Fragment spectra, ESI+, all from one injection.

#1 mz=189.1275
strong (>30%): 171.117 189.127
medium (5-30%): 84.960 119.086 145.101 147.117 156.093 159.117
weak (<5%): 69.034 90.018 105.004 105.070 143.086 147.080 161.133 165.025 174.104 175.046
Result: Ion formula C13H17O+; adduct and structure open. (p = 1.00). tR 15.8 min.
Peak formulas, by exact mass: 69.034: C4H5O+; 105.070: C8H9+ (C5H8O lost); 119.086: C9H11+ (C4H6O lost); 143.086: C11H11+ (C2H6O lost); 145.101: C11H13+ (C2H4O lost); 147.080: C10H11O+ (C3H6 lost); 147.117: C11H15+ (C2H2O lost); 156.093: C12H12+•; 159.117: C12H15+ (CH2O lost); 161.133: C12H17+ (CO lost); 171.117: C13H15+ (H2O lost); 174.104: C12H14O+•; 189.127: C13H17O+ (precursor)

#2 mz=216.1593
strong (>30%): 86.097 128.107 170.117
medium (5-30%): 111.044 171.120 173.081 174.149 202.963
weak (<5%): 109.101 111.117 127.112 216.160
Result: Ethyl 3-(N-butylacetamido)propionate, CCCCN(CCC(=O)OCC)C(C)=O; C11H21NO3, [M+H]+. No standard was run. (p = 0.93). tR 15.4 min.
Peak formulas, by exact mass: 86.097: C5H12N+; 109.101: C8H13+; 111.044: C6H7O2+; 111.117: C8H15+; 127.112: C8H15O+ (C3H7NO2 lost); 128.107: C7H14NO+ from *CN(CCCC)C(C)=O; 170.117: C9H16NO2+ (C2H6O lost); 174.149: C9H20NO2+ (C2H2O lost); 216.160: C11H22NO3+ (precursor)
Candidates for C11H21NO3 [M+H]+, with the chance of each: Ethyl 3-(N-butylacetamido)propionate, CCCCN(CCC(=O)OCC)C(C)=O: 0.93; other: 0.07

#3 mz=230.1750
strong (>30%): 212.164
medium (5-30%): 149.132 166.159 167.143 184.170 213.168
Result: C12H24NO3+; most likely C12H23NO3 as [M+H]+. No structure assigned. (p = 0.96). tR 16.3 min.
Peak formulas, by exact mass: 149.132: C11H17+ (CH7NO3 lost); 166.159: C11H20N+ (CH2O2 + H2O lost); 167.143: C11H19O+ (CH5NO2 lost); 184.170: C11H22NO+ (CH2O2 lost); 212.164: C12H22NO2+ (H2O lost)
Candidates for C12H23NO3 [M+H]+, with the chance of each: 12-amino-12-oxododecanoic acid, NC(=O)CCCCCCCCCCC(=O)O (in silico): 0.21; other: 0.79

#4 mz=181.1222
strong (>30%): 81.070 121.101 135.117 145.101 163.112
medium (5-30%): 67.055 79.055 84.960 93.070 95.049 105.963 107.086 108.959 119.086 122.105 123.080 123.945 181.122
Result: Ion formula C11H17O2+; adduct and structure open. (p = 1.00). tR 15.6 min.
Peak formulas, by exact mass: 67.055: C5H7+; 79.055: C6H7+; 81.070: C6H9+; 93.070: C7H9+ (C4H8O2 lost); 95.049: C6H7O+ (C5H10O lost); 107.086: C8H11+ (C3H6O2 lost); 119.086: C9H11+ (C2H6O2 lost); 121.101: C9H13+ (C2H4O2 lost); 123.080: C8H11O+ (C3H6O lost); 135.117: C10H15+ (CH2O2 lost); 145.101: C11H13+ (2 H2O lost); 163.112: C11H15O+ (H2O lost); 181.122: C11H17O2+ (precursor)

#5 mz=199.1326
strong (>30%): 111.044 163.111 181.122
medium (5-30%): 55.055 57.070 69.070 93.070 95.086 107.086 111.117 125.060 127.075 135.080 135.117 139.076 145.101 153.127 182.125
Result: Ion formula C11H19O3+; adduct and structure open. (p = 1.00). tR 16.7 min.
Peak formulas, by exact mass: 55.055: C4H7+; 57.070: C4H9+; 69.070: C5H9+; 93.070: C7H9+; 95.086: C7H11+; 107.086: C8H11+ (C3H8O3 lost); 111.044: C6H7O2+ (C5H12O lost); 111.117: C8H15+ (C3H4O3 lost); 125.060: C7H9O2+ (C4H10O lost); 127.075: C7H11O2+ (C4H8O lost); 135.080: C9H11O+ (C2H8O2 lost); 135.117: C10H15+ (CH2O2 + H2O lost); 139.076: C8H11O2+ (C3H8O lost); 145.101: C11H13+ (3 H2O lost); 153.127: C10H17O+ (CH2O2 lost); 163.111: C11H15O+ (2 H2O lost); 181.122: C11H17O2+ (H2O lost)

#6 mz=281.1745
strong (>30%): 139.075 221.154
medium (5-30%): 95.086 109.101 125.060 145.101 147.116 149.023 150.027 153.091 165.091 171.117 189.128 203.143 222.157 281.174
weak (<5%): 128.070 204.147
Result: C16H25O4+; most likely C16H24O4 as [M+H]+. No structure assigned. (p = 0.96). tR 15.9 min.
Peak formulas, by exact mass: 95.086: C7H11+; 109.101: C8H13+; 125.060: C7H9O2+; 139.075: C8H11O2+; 145.101: C11H13+; 147.116: C11H15+; 149.023: C8H5O3+; 153.091: C9H13O2+; 165.091: C10H13O2+; 171.117: C13H15+; 189.128: C13H17O+ (C3H8O3 lost); 203.143: C14H19O+ (C2H6O3 lost); 221.154: C14H21O2+ (C2H4O2 lost); 281.174: C16H25O4+ (precursor)
Candidates for C16H24O4 [M+H]+, with the chance of each: C=C(C)C(CCC1(C)CCC(OC)=CC1=O)OC(C)=O: 0.10; COC1=C2C(C(C)C)CCC(C)(OC(C)=O)C2CC1=O: 0.03; other: 0.87

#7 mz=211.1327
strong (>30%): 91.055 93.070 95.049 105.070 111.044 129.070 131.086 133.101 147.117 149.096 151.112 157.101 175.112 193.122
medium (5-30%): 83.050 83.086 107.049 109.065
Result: C12H19O3+; most likely C12H18O3 as [M+H]+. No structure assigned. (p = 0.85). tR 16.1 min.
Peak formulas, by exact mass: 83.050: C5H7O+; 83.086: C6H11+; 91.055: C7H7+; 93.070: C7H9+; 95.049: C6H7O+; 105.070: C8H9+; 107.049: C7H7O+; 109.065: C7H9O+; 111.044: C6H7O2+; 129.070: C10H9+ (C2H10O3 lost); 131.086: C10H11+ (C2H8O3 lost); 133.101: C10H13+ (C2H6O3 lost); 147.117: C11H15+ (CH2O2 + H2O lost); 149.096: C10H13O+ (C2H6O2 lost); 151.112: C10H15O+ (C2H4O2 lost); 157.101: C12H13+ (3 H2O lost); 175.112: C12H15O+ (2 H2O lost); 193.122: C12H17O2+ (H2O lost)
Candidates for C12H18O3 [M+H]+, with the chance of each: Jasmonic acid, CCC=CCC1C(=O)CCC1CC(=O)O: 0.28; 7-[(3R)-3-hydroxy-5-oxocyclopenten-1-yl]heptanal, O=CCCCCCCC1=CC(O)CC1=O: 0.15; CC=CCC1C(=O)CC(O)C1C=CCO: 0.05; O=C(O)CC1C(=O)CCC2CCCCC21: 0.03; other: 0.49

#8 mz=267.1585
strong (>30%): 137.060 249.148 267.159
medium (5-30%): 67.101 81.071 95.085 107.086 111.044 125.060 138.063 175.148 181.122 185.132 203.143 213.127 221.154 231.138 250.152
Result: Ion formula C15H23O4+; adduct and structure open. (p = 1.00). tR 16.7 min.
Peak formulas, by exact mass: 81.071: C6H9+; 95.085: C7H11+; 107.086: C8H11+; 111.044: C6H7O2+; 125.060: C7H9O2+; 137.060: C8H9O2+; 175.148: C13H19+ (C2H4O4 lost); 181.122: C11H17O2+ (C4H6O2 lost); 185.132: C14H17+ (CH6O4 lost); 203.143: C14H19O+ (CH2O2 + H2O lost); 221.154: C14H21O2+ (CH2O2 lost); 231.138: C15H19O2+ (2 H2O lost); 249.148: C15H21O3+ (H2O lost); 267.159: C15H23O4+ (precursor)

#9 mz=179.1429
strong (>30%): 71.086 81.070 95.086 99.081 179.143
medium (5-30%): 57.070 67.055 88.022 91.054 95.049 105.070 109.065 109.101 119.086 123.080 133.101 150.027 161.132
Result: Ion formula C12H19O+; adduct and structure open. (p = 0.98). tR 16.7 min.
Peak formulas, by exact mass: 57.070: C4H9+; 67.055: C5H7+; 71.086: C5H11+; 81.070: C6H9+ (C6H10O lost); 91.054: C7H7+ (C5H12O lost); 95.049: C6H7O+ (C6H12 lost); 95.086: C7H11+ (C5H8O lost); 99.081: C6H11O+ (C6H8 lost); 105.070: C8H9+ (C4H10O lost); 109.065: C7H9O+ (C5H10 lost); 109.101: C8H13+ (C4H6O lost); 119.086: C9H11+ (C3H8O lost); 123.080: C8H11O+ (C4H8 lost); 133.101: C10H13+ (C2H6O lost); 161.132: C12H17+ (H2O lost); 179.143: C12H19O+ (precursor)

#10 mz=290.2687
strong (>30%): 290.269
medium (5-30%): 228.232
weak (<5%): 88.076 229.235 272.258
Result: C16H36NO3+; most likely C16H35NO3 as [M+H]+. No structure assigned. (p = 0.81). tR 15.5 min.
Peak formulas, by exact mass: 88.076: C4H10NO+; 228.232: C14H30NO+ (C2H6O2 lost); 272.258: C16H34NO2+ (H2O lost); 290.269: C16H36NO3+ (precursor)
Candidates for C16H35NO3 [M+H]+, with the chance of each: N,N-bis(2-hydroxyethyl)dodecan-1-amine oxide, CCCCCCCCCCCC[N+]([O-])(CCO)CCO: 0.23; 2-[decyl-[2-(2-hydroxyethoxy)ethyl]amino]ethanol, CCCCCCCCCCN(CCO)CCOCCO: 0.21; 1-[bis(2-hydroxyethyl)amino]dodecan-2-ol, CCCCCCCCCCC(O)CN(CCO)CCO: 0.05; other: 0.51

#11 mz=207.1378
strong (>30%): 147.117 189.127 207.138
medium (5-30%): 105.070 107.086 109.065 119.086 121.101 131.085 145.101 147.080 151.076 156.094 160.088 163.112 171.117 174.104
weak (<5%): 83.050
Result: C13H19O2+; most likely C13H18O2 as [M+H]+. No structure assigned. (p = 0.76). tR 15.6 min.
Peak formulas, by exact mass: 83.050: C5H7O+; 105.070: C8H9+; 107.086: C8H11+; 109.065: C7H9O+ (C6H10O lost); 119.086: C9H11+ (C4H8O2 lost); 121.101: C9H13+ (C4H6O2 lost); 131.085: C10H11+ (C3H8O2 lost); 145.101: C11H13+ (C2H6O2 lost); 147.080: C10H11O+ (C3H8O lost); 147.117: C11H15+ (C2H4O2 lost); 151.076: C9H11O2+ (C4H8 lost); 156.094: C12H12+•; 163.112: C11H15O+ (C2H4O lost); 171.117: C13H15+ (2 H2O lost); 174.104: C12H14O+•; 189.127: C13H17O+ (H2O lost); 207.138: C13H19O2+ (precursor)
Candidates for C13H18O2 [M+H]+, with the chance of each: CC1=CCC2(O1)C(C)=CC(=O)CC2(C)C: 0.05; 4-Oxo-b-ionone, CC(=O)C=CC1=C(C)C(=O)CCC1(C)C: 0.05; 3,5,5-trimethyl-4-[(E)-3-oxobut-1-enyl]cyclohex-2-en-1-one, CC(=O)C=CC1C(C)=CC(=O)CC1(C)C: 0.05; C=C1C=CCC(C)(C)C1(O)C=CC(C)=O: 0.03; other: 0.82

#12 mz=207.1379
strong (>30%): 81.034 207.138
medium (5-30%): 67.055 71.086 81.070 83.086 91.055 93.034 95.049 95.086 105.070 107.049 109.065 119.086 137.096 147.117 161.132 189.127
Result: Ion formula C13H19O2+; adduct and structure open. (p = 1.00). tR 16.5 min.
Peak formulas, by exact mass: 67.055: C5H7+; 71.086: C5H11+; 81.034: C5H5O+; 81.070: C6H9+; 83.086: C6H11+; 91.055: C7H7+; 93.034: C6H5O+; 95.049: C6H7O+; 95.086: C7H11+; 105.070: C8H9+; 107.049: C7H7O+; 109.065: C7H9O+ (C6H10O lost); 119.086: C9H11+ (C4H8O2 lost); 137.096: C9H13O+ (C4H6O lost); 147.117: C11H15+ (C2H4O2 lost); 161.132: C12H17+ (CH2O2 lost); 189.127: C13H17O+ (H2O lost); 207.138: C13H19O2+ (precursor)

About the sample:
Source: Pavona decussata
Instrument: ThermoTM Q-ExactiveTM mass spectrometer
Preparation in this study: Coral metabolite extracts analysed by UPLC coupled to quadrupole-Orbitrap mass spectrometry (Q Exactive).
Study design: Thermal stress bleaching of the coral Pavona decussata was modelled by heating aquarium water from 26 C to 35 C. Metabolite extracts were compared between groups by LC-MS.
Material: coral
Data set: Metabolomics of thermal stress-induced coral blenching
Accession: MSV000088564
